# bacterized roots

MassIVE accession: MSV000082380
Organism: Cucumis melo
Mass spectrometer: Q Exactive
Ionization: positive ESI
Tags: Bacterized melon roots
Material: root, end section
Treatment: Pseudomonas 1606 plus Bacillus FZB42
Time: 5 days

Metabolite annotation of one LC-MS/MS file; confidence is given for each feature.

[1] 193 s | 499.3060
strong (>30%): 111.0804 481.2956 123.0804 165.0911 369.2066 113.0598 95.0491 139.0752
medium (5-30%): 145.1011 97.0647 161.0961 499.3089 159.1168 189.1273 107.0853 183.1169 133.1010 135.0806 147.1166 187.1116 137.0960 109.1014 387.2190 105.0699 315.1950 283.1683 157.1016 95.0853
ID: Composition C30H43O6+; not identified further. (p = 1.00).
Peak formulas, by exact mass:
- 499.3089 C30H43O6+ (precursor)
- 481.2956 C30H41O5+
- 369.2066 C23H29O4+
- 315.1950 C20H27O3+
- 283.1683 C19H23O2+
- 189.1273 C13H17O+
- 187.1116 C13H15O+
- 183.1169 C14H15+
- 165.0911 C10H13O2+
- 161.0961 C11H13O+
- 159.1168 C12H15+
- 157.1016 C12H13+
- 147.1166 C11H15+
- 145.1011 C11H13+
- 139.0752 C8H11O2+
- 137.0960 C9H13O+
- 135.0806 C9H11O+
- 133.1010 C10H13+
- 123.0804 C8H11O+
- 113.0598 C6H9O2+
- 111.0804 C7H11O+
- 109.1014 C8H13+
- 107.0853 C8H11+
- 105.0699 C8H9+
- 97.0647 C6H9O+
- 95.0853 C7H11+
- 95.0491 C6H7O+

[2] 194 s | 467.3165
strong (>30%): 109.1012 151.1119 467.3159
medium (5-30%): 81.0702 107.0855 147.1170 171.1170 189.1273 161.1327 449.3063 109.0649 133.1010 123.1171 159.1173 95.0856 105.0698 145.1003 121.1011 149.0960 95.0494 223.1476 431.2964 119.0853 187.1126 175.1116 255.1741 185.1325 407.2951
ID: Composition C30H43O4+; not identified further. (p = 0.97).
Peak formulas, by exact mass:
- 467.3159 C30H43O4+ (precursor)
- 449.3063 C30H41O3+
- 407.2951 C28H39O2+
- 255.1741 C18H23O+
- 223.1476 C17H19+
- 189.1273 C13H17O+
- 187.1126 C13H15O+
- 185.1325 C14H17+
- 175.1116 C12H15O+
- 171.1170 C13H15+
- 161.1327 C12H17+
- 159.1173 C12H15+
- 151.1119 C10H15O+
- 149.0960 C10H13O+
- 147.1170 C11H15+
- 145.1003 C11H13+
- 133.1010 C10H13+
- 123.1171 C9H15+
- 121.1011 C9H13+
- 119.0853 C9H11+
- 109.1012 C8H13+
- 109.0649 C7H9O+
- 107.0855 C8H11+
- 105.0698 C8H9+
- 95.0856 C7H11+
- 95.0494 C6H7O+
- 81.0702 C6H9+

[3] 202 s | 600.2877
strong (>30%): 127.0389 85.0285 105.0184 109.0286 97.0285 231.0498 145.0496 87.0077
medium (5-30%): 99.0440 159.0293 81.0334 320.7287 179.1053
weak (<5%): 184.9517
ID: Likely formula C25H42O15 ([M+NH4]+, ion C25H46NO15+). (p = 0.99).
Peak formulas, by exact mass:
- 231.0498 C9H11O7+
- 159.0293 C6H7O5+
- 145.0496 C6H9O4+
- 127.0389 C6H7O3+
- 109.0286 C6H5O2+
- 105.0184 C3H5O4+
- 99.0440 C5H7O2+
- 97.0285 C5H5O2+
- 87.0077 C3H3O3+
- 85.0285 C4H5O2+
- 81.0334 C5H5O+

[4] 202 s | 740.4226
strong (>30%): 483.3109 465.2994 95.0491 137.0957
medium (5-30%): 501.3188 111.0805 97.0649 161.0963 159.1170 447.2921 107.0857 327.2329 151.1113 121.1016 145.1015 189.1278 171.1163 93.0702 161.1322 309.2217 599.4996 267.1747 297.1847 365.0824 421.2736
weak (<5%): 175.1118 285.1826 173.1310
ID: Likely formula C38H58O13 ([M+NH4]+, ion C38H62NO13+). Likely class: Steroids and steroid derivatives. (p = 0.96).
Peak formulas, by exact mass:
- 483.3109 C30H43O5+
- 327.2329 C22H31O2+
- 309.2217 C22H29O+
- 297.1847 C20H25O2+
- 267.1747 C19H23O+
- 189.1278 C13H17O+
- 175.1118 C12H15O+
- 171.1163 C13H15+
- 161.1322 C12H17+
- 161.0963 C11H13O+
- 159.1170 C12H15+
- 151.1113 C10H15O+
- 145.1015 C11H13+
- 137.0957 C9H13O+
- 121.1016 C9H13+
- 111.0805 C7H11O+
- 107.0857 C8H11+
- 97.0649 C6H9O+
- 95.0491 C6H7O+
- 93.0702 C7H9+
Ranked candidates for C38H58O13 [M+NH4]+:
- CC(=O)OC(C)(C)C=CC(=O)C(C)(O)C1C(O)CC2(C)C3CC=C4C(CC(OC5OC(CO)C(O)C(O)C5O)C(O)C4(C)C)C3(C)C(=O)CC12C: 20%
- something else: 80%

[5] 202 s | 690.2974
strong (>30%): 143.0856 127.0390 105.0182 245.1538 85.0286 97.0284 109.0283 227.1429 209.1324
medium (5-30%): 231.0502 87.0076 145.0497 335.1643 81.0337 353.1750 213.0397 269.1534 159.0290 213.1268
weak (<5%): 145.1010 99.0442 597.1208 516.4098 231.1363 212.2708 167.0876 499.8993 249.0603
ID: Best ion formula, uncertain: C31H48NO16+. (p = 0.78).
Peak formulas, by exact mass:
- 353.1750 C22H25O4+
- 335.1643 C22H23O3+
- 269.1534 C18H21O2+
- 245.1538 C16H21O2+
- 231.0502 C9H11O7+
- 227.1429 C16H19O+
- 213.1268 C15H17O+
- 213.0397 C9H9O6+
- 209.1324 C16H17+
- 159.0290 C6H7O5+
- 145.1010 C11H13+
- 145.0497 C6H9O4+
- 143.0856 C11H11+
- 127.0390 C6H7O3+
- 109.0283 C6H5O2+
- 105.0182 C3H5O4+
- 99.0442 C5H7O2+
- 97.0284 C5H5O2+
- 87.0076 C3H3O3+
- 85.0286 C4H5O2+
- 81.0337 C5H5O+

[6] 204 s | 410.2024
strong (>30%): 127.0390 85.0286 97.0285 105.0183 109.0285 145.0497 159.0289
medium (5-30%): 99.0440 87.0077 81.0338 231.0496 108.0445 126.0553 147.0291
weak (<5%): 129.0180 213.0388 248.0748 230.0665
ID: Likely formula C17H28O10 ([M+NH4]+, ion C17H32NO10+). (p = 0.91).
Peak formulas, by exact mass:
- 159.0289 C6H7O5+
- 147.0291 C5H7O5+
- 145.0497 C6H9O4+
- 127.0390 C6H7O3+
- 109.0285 C6H5O2+
- 105.0183 C3H5O4+
- 99.0440 C5H7O2+
- 97.0285 C5H5O2+
- 87.0077 C3H3O3+
- 85.0286 C4H5O2+
- 81.0338 C5H5O+
Ranked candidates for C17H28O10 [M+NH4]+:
- CCCCCCCC(=O)OC1OC(COC(=O)CC(=O)O)C(O)C(O)C1O (in silico): 19%
- something else: 81%

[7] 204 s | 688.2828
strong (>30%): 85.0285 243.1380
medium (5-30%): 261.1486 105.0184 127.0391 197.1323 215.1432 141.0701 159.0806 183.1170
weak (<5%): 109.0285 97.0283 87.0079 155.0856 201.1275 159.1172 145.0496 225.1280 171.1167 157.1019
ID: Likely formula C31H42O16 ([M+NH4]+, ion C31H46NO16+). (p = 0.98).
Peak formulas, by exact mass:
- 261.1486 C16H21O3+
- 243.1380 C16H19O2+
- 225.1280 C16H17O+
- 215.1432 C15H19O+
- 201.1275 C14H17O+
- 197.1323 C15H17+
- 183.1170 C14H15+
- 159.1172 C12H15+
- 159.0806 C11H11O+
- 155.0856 C12H11+
- 145.0496 C6H9O4+
- 141.0701 C11H9+
- 127.0391 C6H7O3+
- 109.0285 C6H5O2+
- 105.0184 C3H5O4+
- 97.0283 C5H5O2+
- 87.0079 C3H3O3+
- 85.0285 C4H5O2+

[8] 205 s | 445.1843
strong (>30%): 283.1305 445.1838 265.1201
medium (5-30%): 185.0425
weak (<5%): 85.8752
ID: Composition C22H30NaO8+; not identified further. (p = 0.99).
Peak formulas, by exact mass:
- 445.1838 C22H30NaO8+ (precursor)
- 283.1305 C16H20NaO3+
- 265.1201 C16H18NaO2+
- 185.0425 C6H10NaO5+
